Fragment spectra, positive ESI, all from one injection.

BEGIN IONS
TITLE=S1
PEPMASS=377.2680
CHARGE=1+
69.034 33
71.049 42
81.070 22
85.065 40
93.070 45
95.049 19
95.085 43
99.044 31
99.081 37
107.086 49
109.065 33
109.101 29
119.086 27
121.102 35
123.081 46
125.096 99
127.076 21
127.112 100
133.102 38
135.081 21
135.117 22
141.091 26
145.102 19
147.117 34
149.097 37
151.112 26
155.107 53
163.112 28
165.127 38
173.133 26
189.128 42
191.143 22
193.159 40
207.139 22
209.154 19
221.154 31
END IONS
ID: Composition C23H37O4+; not identified further. This ion alone may not settle the call. tR 283 s.
Assigned peaks: 69.034: C4H5O+ | 71.049: C4H7O+ | 81.070: C6H9+ | 85.065: C5H9O+ | 93.070: C7H9+ | 95.049: C6H7O+ | 95.085: C7H11+ | 99.044: C5H7O2+ | 99.081: C6H11O+ | 107.086: C8H11+ | 109.065: C7H9O+ | 109.101: C8H13+ | 119.086: C9H11+ | 121.102: C9H13+ | 123.081: C8H11O+ | 125.096: C8H13O+ | 127.076: C7H11O2+ | 127.112: C8H15O+ | 133.102: C10H13+ | 135.081: C9H11O+ | 135.117: C10H15+ | 141.091: C8H13O2+ | 145.102: C11H13+ | 147.117: C11H15+ | 149.097: C10H13O+ | 151.112: C10H15O+ | 155.107: C9H15O2+ | 163.112: C11H15O+ | 165.127: C11H17O+ | 173.133: C13H17+ | 189.128: C13H17O+ | 191.143: C13H19O+ | 193.159: C13H21O+ | 209.154: C13H21O2+ | 221.154: C14H21O2+

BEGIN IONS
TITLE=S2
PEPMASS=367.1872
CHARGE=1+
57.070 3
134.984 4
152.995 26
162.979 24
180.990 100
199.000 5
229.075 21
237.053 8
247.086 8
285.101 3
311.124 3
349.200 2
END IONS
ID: C16H32O7P+; most likely C16H31O7P as [M+H]+. No structure assigned. Likely class: Organic phosphonic acids and derivatives. tR 284 s.
Ranked candidates for C16H31O7P [M+H]+: CCCCOC(=O)CC(C(=O)O)P(=O)(OCCCC)OCCCC (in silico) (0.07) | CCCCOC(=O)CC(C(=O)OCCCC)P(=O)(OCC)OCC (in silico) (0.05) | other (0.88)
Assigned peaks: 152.995: C3H6O5P+ | 162.979: C4H4O5P+ | 180.990: C4H6O6P+ | 199.000: C4H8O7P+ | 237.053: C8H14O6P+

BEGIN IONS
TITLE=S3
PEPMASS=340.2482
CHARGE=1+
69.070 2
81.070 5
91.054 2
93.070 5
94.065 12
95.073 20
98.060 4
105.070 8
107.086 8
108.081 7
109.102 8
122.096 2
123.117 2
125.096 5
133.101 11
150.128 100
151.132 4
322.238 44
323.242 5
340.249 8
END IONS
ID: C19H34NO4+; most likely C19H33NO4 as [M+H]+. No structure assigned. tR 280 s.
Assigned peaks: 81.070: C6H9+ | 93.070: C7H9+ | 94.065: C6H8N+ | 98.060: C5H8NO+ | 105.070: C8H9+ | 107.086: C8H11+ | 108.081: C7H10N+ | 109.102: C8H13+ | 125.096: C8H13O+ | 133.101: C10H13+ | 150.128: C10H16N+ | 322.238: C19H32NO3+ loss of H2O | 340.249: precursor

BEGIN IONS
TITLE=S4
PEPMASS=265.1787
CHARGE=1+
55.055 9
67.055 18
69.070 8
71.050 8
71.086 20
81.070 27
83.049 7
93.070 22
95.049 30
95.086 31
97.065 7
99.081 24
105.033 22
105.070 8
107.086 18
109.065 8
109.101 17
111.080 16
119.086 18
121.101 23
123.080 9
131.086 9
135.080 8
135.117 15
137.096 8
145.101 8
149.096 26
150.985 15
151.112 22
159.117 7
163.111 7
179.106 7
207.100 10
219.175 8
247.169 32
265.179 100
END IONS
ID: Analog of FA 18:3;O; mass difference -30.0470, -C2H6. That gives C16H24O3 ([M+H]+). The link is tentative. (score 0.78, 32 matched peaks). tR 284 s.
Assigned peaks: 55.055: C4H7+ | 67.055: C5H7+ | 69.070: C5H9+ | 71.050: C4H7O+ | 71.086: C5H11+ | 81.070: C6H9+ | 83.049: C5H7O+ | 93.070: C7H9+ | 95.049: C6H7O+ | 95.086: C7H11+ | 97.065: C6H9O+ | 99.081: C6H11O+ | 105.070: C8H9+ | 107.086: C8H11+ | 109.101: C8H13+ | 119.086: C9H11+ | 121.101: C9H13+ | 123.080: C8H11O+ | 131.086: C10H11+ | 135.080: C9H11O+ | 135.117: C10H15+ | 137.096: C9H13O+ | 145.101: C11H13+ | 149.096: C10H13O+ | 151.112: C10H15O+ | 159.117: C12H15+ | 163.111: C11H15O+ | 247.169: C16H23O2+ loss of H2O | 265.179: precursor

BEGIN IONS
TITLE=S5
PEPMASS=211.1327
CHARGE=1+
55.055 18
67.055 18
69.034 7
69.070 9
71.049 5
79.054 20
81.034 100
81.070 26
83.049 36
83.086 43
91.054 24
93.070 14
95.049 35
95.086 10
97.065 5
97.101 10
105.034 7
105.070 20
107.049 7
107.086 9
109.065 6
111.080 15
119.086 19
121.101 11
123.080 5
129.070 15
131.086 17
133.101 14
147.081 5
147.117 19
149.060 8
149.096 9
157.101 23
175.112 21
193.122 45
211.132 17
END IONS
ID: Composition C12H19O3+; not identified further. tR 278 s.
Assigned peaks: 55.055: C4H7+ | 67.055: C5H7+ | 69.034: C4H5O+ | 69.070: C5H9+ | 71.049: C4H7O+ | 79.054: C6H7+ | 81.034: C5H5O+ | 81.070: C6H9+ | 83.049: C5H7O+ | 83.086: C6H11+ | 91.054: C7H7+ | 93.070: C7H9+ | 95.049: C6H7O+ | 95.086: C7H11+ | 97.065: C6H9O+ | 97.101: C7H13+ | 105.034: C7H5O+ | 105.070: C8H9+ | 107.049: C7H7O+ | 107.086: C8H11+ | 109.065: C7H9O+ | 111.080: C7H11O+ | 119.086: C9H11+ loss of C3H8O3 | 121.101: C9H13+ loss of C3H6O3 | 123.080: C8H11O+ loss of C4H8O2 | 129.070: C10H9+ loss of C2H10O3 | 131.086: C10H11+ loss of C2H8O3 | 133.101: C10H13+ loss of C2H6O3 | 147.081: C10H11O+ loss of C2H8O2 | 147.117: C11H15+ loss of CH2O2 + H2O | 149.060: C9H9O2+ loss of C3H10O | 149.096: C10H13O+ loss of C2H6O2 | 157.101: C12H13+ loss of 3 H2O | 175.112: C12H15O+ loss of 2 H2O | 193.122: C12H17O2+ loss of H2O | 211.132: precursor

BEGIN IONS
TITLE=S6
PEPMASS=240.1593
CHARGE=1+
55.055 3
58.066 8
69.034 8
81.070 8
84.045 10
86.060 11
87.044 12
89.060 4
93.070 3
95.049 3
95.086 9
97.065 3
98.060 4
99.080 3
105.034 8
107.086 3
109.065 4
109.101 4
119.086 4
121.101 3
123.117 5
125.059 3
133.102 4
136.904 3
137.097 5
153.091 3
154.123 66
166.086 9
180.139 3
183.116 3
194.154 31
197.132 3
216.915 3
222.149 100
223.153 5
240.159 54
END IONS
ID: C13H22NO3+; most likely C13H21NO3 as [M+H]+. No structure assigned. tR 271 s.
Assigned peaks: 58.066: C3H8N+ | 69.034: C4H5O+ | 81.070: C6H9+ | 84.045: C4H6NO+ | 86.060: C4H8NO+ | 87.044: C4H7O2+ | 95.086: C7H11+ | 98.060: C5H8NO+ | 105.034: C7H5O+ | 109.065: C7H9O+ | 109.101: C8H13+ | 119.086: C9H11+ | 123.117: C9H15+ | 137.097: C9H13O+ | 154.123: C9H16NO+ loss of C4H6O2 | 166.086: C9H12NO2+ loss of C4H10O | 194.154: C12H20NO+ loss of CH2O2 | 222.149: C13H20NO2+ loss of H2O | 240.159: precursor

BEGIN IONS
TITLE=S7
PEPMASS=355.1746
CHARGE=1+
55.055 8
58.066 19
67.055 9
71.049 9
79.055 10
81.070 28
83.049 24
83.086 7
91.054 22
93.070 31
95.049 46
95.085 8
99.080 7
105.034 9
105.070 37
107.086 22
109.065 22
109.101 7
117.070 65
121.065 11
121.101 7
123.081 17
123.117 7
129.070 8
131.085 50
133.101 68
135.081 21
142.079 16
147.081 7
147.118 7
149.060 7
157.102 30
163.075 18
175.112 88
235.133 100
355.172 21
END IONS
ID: C18H27O7+; most likely C18H26O7 as [M+H]+. No structure assigned. tR 271 s.
Assigned peaks: 55.055: C4H7+ | 67.055: C5H7+ | 71.049: C4H7O+ | 79.055: C6H7+ | 81.070: C6H9+ | 83.049: C5H7O+ | 83.086: C6H11+ | 91.054: C7H7+ | 93.070: C7H9+ | 95.049: C6H7O+ | 95.085: C7H11+ | 99.080: C6H11O+ | 105.034: C7H5O+ | 105.070: C8H9+ | 107.086: C8H11+ | 109.065: C7H9O+ | 109.101: C8H13+ | 117.070: C9H9+ | 121.065: C8H9O+ | 121.101: C9H13+ | 123.081: C8H11O+ | 123.117: C9H15+ | 129.070: C10H9+ | 131.085: C10H11+ | 133.101: C10H13+ | 135.081: C9H11O+ | 142.079: C11H10+• | 147.081: C10H11O+ | 147.118: C11H15+ | 149.060: C9H9O2+ | 157.102: C12H13+ | 163.075: C10H11O2+ | 175.112: C12H15O+ | 235.133: C14H19O3+ | 355.172: precursor

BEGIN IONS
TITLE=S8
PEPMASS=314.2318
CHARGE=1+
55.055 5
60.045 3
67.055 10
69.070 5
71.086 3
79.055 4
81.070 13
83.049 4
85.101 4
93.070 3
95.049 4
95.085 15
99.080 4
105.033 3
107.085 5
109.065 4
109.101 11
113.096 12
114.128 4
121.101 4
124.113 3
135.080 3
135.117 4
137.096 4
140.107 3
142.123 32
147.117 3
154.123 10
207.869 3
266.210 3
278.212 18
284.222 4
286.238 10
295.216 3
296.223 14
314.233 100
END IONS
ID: Composition C17H32NO4+; not identified further. tR 279 s.
Assigned peaks: 55.055: C4H7+ | 60.045: C2H6NO+ | 67.055: C5H7+ | 69.070: C5H9+ | 71.086: C5H11+ | 79.055: C6H7+ | 81.070: C6H9+ | 83.049: C5H7O+ | 85.101: C6H13+ | 93.070: C7H9+ | 95.049: C6H7O+ | 95.085: C7H11+ | 99.080: C6H11O+ | 105.033: C7H5O+ | 107.085: C8H11+ | 109.065: C7H9O+ | 109.101: C8H13+ | 113.096: C7H13O+ | 114.128: C7H16N+ | 121.101: C9H13+ | 124.113: C8H14N+ | 135.080: C9H11O+ | 135.117: C10H15+ | 137.096: C9H13O+ | 140.107: C8H14NO+ | 142.123: C8H16NO+ | 147.117: C11H15+ | 154.123: C9H16NO+ | 278.212: C17H28NO2+ loss of 2 H2O | 284.222: C16H30NO3+ loss of CH2O | 286.238: C16H32NO3+ loss of CO | 296.223: C17H30NO3+ loss of H2O | 314.233: precursor

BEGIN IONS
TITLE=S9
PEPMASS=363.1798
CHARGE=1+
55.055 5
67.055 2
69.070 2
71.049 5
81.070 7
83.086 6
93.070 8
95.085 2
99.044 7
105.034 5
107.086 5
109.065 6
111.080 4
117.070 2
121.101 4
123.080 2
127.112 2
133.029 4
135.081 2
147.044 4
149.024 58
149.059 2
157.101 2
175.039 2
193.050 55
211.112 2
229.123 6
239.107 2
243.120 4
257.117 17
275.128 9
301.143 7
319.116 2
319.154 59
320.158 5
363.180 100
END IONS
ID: Composition C20H27O6+; not identified further. tR 272 s.
Assigned peaks: 55.055: C4H7+ | 71.049: C4H7O+ | 81.070: C6H9+ | 83.086: C6H11+ | 93.070: C7H9+ | 99.044: C5H7O2+ | 105.034: C7H5O+ | 107.086: C8H11+ | 109.065: C7H9O+ | 111.080: C7H11O+ | 121.101: C9H13+ | 127.112: C8H15O+ | 133.029: C8H5O2+ | 147.044: C9H7O2+ | 149.024: C8H5O3+ | 149.059: C9H9O2+ | 193.050: C10H9O4+ | 229.123: C15H17O2+ | 257.117: C16H17O3+ | 275.128: C16H19O4+ loss of C4H8O2 | 301.143: C18H21O4+ loss of C2H6O2 | 319.154: C18H23O5+ loss of C2H4O | 363.180: precursor

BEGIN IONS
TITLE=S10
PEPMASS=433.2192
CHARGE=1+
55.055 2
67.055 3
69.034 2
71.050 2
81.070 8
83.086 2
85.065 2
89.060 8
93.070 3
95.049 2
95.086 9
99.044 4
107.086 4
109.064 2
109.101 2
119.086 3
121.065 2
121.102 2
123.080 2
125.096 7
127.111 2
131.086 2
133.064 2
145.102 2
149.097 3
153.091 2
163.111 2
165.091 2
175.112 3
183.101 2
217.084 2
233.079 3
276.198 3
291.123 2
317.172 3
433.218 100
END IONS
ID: Composition C22H34NaO7+; not identified further. tR 277 s.
Assigned peaks: 55.055: C4H7+ | 67.055: C5H7+ | 69.034: C4H5O+ | 71.050: C4H7O+ | 81.070: C6H9+ | 83.086: C6H11+ | 85.065: C5H9O+ | 89.060: C4H9O2+ | 93.070: C7H9+ | 95.049: C6H7O+ | 95.086: C7H11+ | 99.044: C5H7O2+ | 107.086: C8H11+ | 109.064: C7H9O+ | 109.101: C8H13+ | 119.086: C9H11+ | 121.065: C8H9O+ | 121.102: C9H13+ | 123.080: C8H11O+ | 125.096: C8H13O+ | 127.111: C8H15O+ | 131.086: C10H11+ | 133.064: C9H9O+ | 145.102: C11H13+ | 149.097: C10H13O+ | 153.091: C9H13O2+ | 165.091: C10H13O2+ | 175.112: C12H15O+ | 183.101: C10H15O3+ | 217.084: C11H14NaO3+ | 233.079: C11H14NaO4+ | 291.123: C16H19O5+ | 317.172: C17H26NaO4+ | 433.218: precursor

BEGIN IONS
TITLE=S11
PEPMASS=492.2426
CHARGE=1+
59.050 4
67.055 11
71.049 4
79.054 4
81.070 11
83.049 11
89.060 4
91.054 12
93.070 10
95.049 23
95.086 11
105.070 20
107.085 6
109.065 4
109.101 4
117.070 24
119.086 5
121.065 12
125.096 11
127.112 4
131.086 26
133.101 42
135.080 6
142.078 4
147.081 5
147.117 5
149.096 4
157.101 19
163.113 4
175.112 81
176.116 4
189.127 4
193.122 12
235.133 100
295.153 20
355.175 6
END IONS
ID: C22H38NO11+; most likely C22H34O11 as [M+NH4]+. No structure assigned. tR 276 s.
Assigned peaks: 59.050: C3H7O+ | 67.055: C5H7+ | 71.049: C4H7O+ | 81.070: C6H9+ | 83.049: C5H7O+ | 89.060: C4H9O2+ | 91.054: C7H7+ | 93.070: C7H9+ | 95.049: C6H7O+ | 95.086: C7H11+ | 105.070: C8H9+ | 107.085: C8H11+ | 109.101: C8H13+ | 117.070: C9H9+ | 119.086: C9H11+ | 121.065: C8H9O+ | 125.096: C8H13O+ | 131.086: C10H11+ | 133.101: C10H13+ | 135.080: C9H11O+ | 147.081: C10H11O+ | 147.117: C11H15+ | 149.096: C10H13O+ | 157.101: C12H13+ | 175.112: C12H15O+ | 193.122: C12H17O2+ | 235.133: C14H19O3+ | 355.175: C18H27O7+

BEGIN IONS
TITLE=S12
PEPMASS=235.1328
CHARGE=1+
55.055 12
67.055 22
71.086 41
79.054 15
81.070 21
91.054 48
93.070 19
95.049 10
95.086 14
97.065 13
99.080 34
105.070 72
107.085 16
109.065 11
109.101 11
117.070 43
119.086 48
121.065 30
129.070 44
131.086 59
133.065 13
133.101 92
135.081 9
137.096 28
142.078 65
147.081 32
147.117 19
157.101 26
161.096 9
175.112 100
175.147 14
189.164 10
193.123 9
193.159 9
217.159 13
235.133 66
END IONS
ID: Composition C14H19O3+; not identified further. tR 271 s.
Assigned peaks: 55.055: C4H7+ | 67.055: C5H7+ | 71.086: C5H11+ | 79.054: C6H7+ | 81.070: C6H9+ | 91.054: C7H7+ | 93.070: C7H9+ | 95.049: C6H7O+ | 95.086: C7H11+ | 97.065: C6H9O+ | 99.080: C6H11O+ | 105.070: C8H9+ | 107.085: C8H11+ | 109.065: C7H9O+ | 109.101: C8H13+ | 117.070: C9H9+ | 119.086: C9H11+ | 121.065: C8H9O+ | 129.070: C10H9+ | 131.086: C10H11+ | 133.065: C9H9O+ | 133.101: C10H13+ | 135.081: C9H11O+ | 137.096: C9H13O+ loss of C5H6O2 | 142.078: C11H10+• | 147.081: C10H11O+ loss of C4H8O2 | 147.117: C11H15+ loss of C3H4O3 | 157.101: C12H13+ loss of C2H6O3 | 161.096: C11H13O+ loss of C3H6O2 | 175.112: C12H15O+ loss of C2H4O2 | 193.123: C12H17O2+ loss of C2H2O | 235.133: precursor

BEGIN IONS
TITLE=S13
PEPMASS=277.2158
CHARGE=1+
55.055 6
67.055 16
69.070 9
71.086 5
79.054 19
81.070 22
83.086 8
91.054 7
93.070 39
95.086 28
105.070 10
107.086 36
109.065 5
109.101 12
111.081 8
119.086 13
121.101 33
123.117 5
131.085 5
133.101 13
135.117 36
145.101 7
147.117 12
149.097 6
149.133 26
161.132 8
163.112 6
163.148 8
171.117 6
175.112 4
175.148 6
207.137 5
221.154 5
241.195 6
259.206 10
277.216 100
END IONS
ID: Composition C18H29O2+; not identified further. tR 279 s.
Assigned peaks: 55.055: C4H7+ | 67.055: C5H7+ | 69.070: C5H9+ | 71.086: C5H11+ | 79.054: C6H7+ | 81.070: C6H9+ | 83.086: C6H11+ | 91.054: C7H7+ | 93.070: C7H9+ | 95.086: C7H11+ | 105.070: C8H9+ | 107.086: C8H11+ | 109.065: C7H9O+ | 109.101: C8H13+ | 111.081: C7H11O+ | 119.086: C9H11+ | 121.101: C9H13+ | 123.117: C9H15+ | 131.085: C10H11+ | 133.101: C10H13+ | 135.117: C10H15+ | 145.101: C11H13+ | 147.117: C11H15+ | 149.097: C10H13O+ | 149.133: C11H17+ | 161.132: C12H17+ | 163.112: C11H15O+ | 163.148: C12H19+ | 175.112: C12H15O+ | 175.148: C13H19+ | 207.137: C13H19O2+ loss of C5H10 | 221.154: C14H21O2+ loss of C4H8 | 241.195: C18H25+ loss of 2 H2O | 259.206: C18H27O+ loss of H2O | 277.216: precursor

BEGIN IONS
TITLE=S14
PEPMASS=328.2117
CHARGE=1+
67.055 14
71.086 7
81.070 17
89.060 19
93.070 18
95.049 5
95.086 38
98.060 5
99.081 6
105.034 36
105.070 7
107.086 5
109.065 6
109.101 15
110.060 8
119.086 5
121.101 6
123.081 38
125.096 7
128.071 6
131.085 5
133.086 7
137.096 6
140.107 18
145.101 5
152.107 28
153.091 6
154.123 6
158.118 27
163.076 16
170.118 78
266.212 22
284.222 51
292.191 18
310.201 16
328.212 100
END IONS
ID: Composition C17H30NO5+; not identified further. tR 272 s.
Assigned peaks: 67.055: C5H7+ | 71.086: C5H11+ | 81.070: C6H9+ | 93.070: C7H9+ | 95.049: C6H7O+ | 95.086: C7H11+ | 98.060: C5H8NO+ | 99.081: C6H11O+ | 105.034: C7H5O+ | 105.070: C8H9+ | 107.086: C8H11+ | 109.065: C7H9O+ | 109.101: C8H13+ | 110.060: C6H8NO+ | 119.086: C9H11+ | 121.101: C9H13+ | 123.081: C8H11O+ | 125.096: C8H13O+ | 128.071: C6H10NO2+ | 131.085: C10H11+ | 137.096: C9H13O+ | 140.107: C8H14NO+ | 145.101: C11H13+ | 152.107: C9H14NO+ | 153.091: C9H13O2+ | 154.123: C9H16NO+ | 158.118: C8H16NO2+ | 163.076: C10H11O2+ | 170.118: C9H16NO2+ | 266.212: C16H28NO2+ loss of CH2O3 | 284.222: C16H30NO3+ loss of CO2 | 292.191: C17H26NO3+ loss of 2 H2O | 310.201: C17H28NO4+ loss of H2O | 328.212: precursor

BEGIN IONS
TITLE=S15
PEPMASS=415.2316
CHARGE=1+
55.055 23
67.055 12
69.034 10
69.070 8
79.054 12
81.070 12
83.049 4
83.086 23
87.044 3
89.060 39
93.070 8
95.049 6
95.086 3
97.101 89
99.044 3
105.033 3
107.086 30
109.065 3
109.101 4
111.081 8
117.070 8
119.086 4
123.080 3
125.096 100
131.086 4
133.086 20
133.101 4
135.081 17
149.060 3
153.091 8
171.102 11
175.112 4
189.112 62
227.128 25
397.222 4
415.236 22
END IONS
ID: Composition C21H35O8+; not identified further. tR 274 s.
Assigned peaks: 55.055: C4H7+ | 67.055: C5H7+ | 69.034: C4H5O+ | 69.070: C5H9+ | 79.054: C6H7+ | 81.070: C6H9+ | 83.086: C6H11+ | 89.060: C4H9O2+ | 93.070: C7H9+ | 95.049: C6H7O+ | 97.101: C7H13+ | 107.086: C8H11+ | 109.101: C8H13+ | 111.081: C7H11O+ | 117.070: C9H9+ | 125.096: C8H13O+ | 133.086: C6H13O3+ | 135.081: C9H11O+ | 153.091: C9H13O2+ | 171.102: C9H15O3+ | 189.112: C9H17O4+ | 227.128: C12H19O4+ | 415.236: precursor

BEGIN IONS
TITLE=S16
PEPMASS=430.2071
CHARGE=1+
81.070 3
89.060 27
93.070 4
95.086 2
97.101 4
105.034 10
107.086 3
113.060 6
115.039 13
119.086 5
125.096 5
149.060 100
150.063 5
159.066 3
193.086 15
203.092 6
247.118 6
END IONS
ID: C20H32NO9+; most likely C20H28O9 as [M+NH4]+. No structure assigned. tR 270 s.
Ranked candidates for C20H28O9 [M+NH4]+: O=C(CCCC(=O)OCCOCCOC(=O)c1ccccc1)OCCOCCO (in silico) (0.13) | other (0.87)
Assigned peaks: 89.060: C4H9O2+ | 105.034: C7H5O+ | 113.060: C6H9O2+ | 115.039: C5H7O3+ | 119.086: C9H11+ | 125.096: C8H13O+ | 149.060: C9H9O2+ | 193.086: C11H13O3+ | 203.092: C9H15O5+ | 247.118: C11H19O6+

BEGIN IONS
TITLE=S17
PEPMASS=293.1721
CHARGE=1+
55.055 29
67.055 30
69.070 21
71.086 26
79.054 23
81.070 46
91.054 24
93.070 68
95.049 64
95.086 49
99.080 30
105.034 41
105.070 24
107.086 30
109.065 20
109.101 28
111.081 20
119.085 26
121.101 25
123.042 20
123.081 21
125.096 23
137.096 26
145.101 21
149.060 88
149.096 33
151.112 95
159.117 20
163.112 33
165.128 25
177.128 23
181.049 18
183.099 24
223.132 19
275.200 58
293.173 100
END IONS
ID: Composition C15H26NaO4+; not identified further. This ion alone may not settle the call. tR 286 s.
Assigned peaks: 55.055: C4H7+ | 67.055: C5H7+ | 69.070: C5H9+ | 71.086: C5H11+ | 79.054: C6H7+ | 81.070: C6H9+ | 91.054: C7H7+ | 93.070: C7H9+ | 95.049: C6H7O+ | 95.086: C7H11+ | 99.080: C6H11O+ | 105.034: C7H5O+ | 105.070: C8H9+ | 107.086: C8H11+ | 109.065: C7H9O+ | 109.101: C8H13+ | 111.081: C7H11O+ | 119.085: C9H11+ | 121.101: C9H13+ | 123.042: C5H8NaO2+ | 123.081: C8H11O+ | 125.096: C8H13O+ | 137.096: C9H13O+ | 145.101: C11H13+ | 149.060: C9H9O2+ | 149.096: C10H13O+ | 151.112: C10H15O+ | 159.117: C12H15+ | 163.112: C11H15O+ | 165.128: C11H17O+ | 177.128: C12H17O+ | 183.099: C8H16NaO3+ | 223.132: C13H19O3+ loss of C2H7NaO | 293.173: precursor

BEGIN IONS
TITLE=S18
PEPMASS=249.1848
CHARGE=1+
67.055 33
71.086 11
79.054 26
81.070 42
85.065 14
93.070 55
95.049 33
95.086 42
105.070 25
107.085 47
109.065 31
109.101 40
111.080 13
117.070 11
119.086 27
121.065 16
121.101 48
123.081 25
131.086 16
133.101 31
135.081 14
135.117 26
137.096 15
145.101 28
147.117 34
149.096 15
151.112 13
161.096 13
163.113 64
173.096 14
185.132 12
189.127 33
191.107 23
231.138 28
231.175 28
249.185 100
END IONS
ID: Composition C16H25O2+; not identified further. tR 277 s.
Assigned peaks: 67.055: C5H7+ | 71.086: C5H11+ | 79.054: C6H7+ | 81.070: C6H9+ | 85.065: C5H9O+ | 93.070: C7H9+ | 95.049: C6H7O+ | 95.086: C7H11+ | 105.070: C8H9+ | 107.085: C8H11+ | 109.065: C7H9O+ | 109.101: C8H13+ | 111.080: C7H11O+ | 117.070: C9H9+ | 119.086: C9H11+ | 121.065: C8H9O+ | 121.101: C9H13+ | 123.081: C8H11O+ | 131.086: C10H11+ | 133.101: C10H13+ | 135.081: C9H11O+ | 135.117: C10H15+ | 137.096: C9H13O+ | 145.101: C11H13+ | 147.117: C11H15+ | 149.096: C10H13O+ | 151.112: C10H15O+ loss of C6H10O | 161.096: C11H13O+ loss of C5H12O | 163.113: C11H15O+ loss of C5H10O | 185.132: C14H17+ loss of C2H8O2 | 189.127: C13H17O+ loss of C3H8O | 191.107: C12H15O2+ loss of C4H10 | 231.175: C16H23O+ loss of H2O | 249.185: precursor

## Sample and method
Acquired on: Q Exactive
Run type: blank
Method: C18 RP-UHPLC Q Exactive positive
Dataset: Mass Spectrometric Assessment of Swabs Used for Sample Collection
Tags: Swab, metabolomics, GNPS, feces
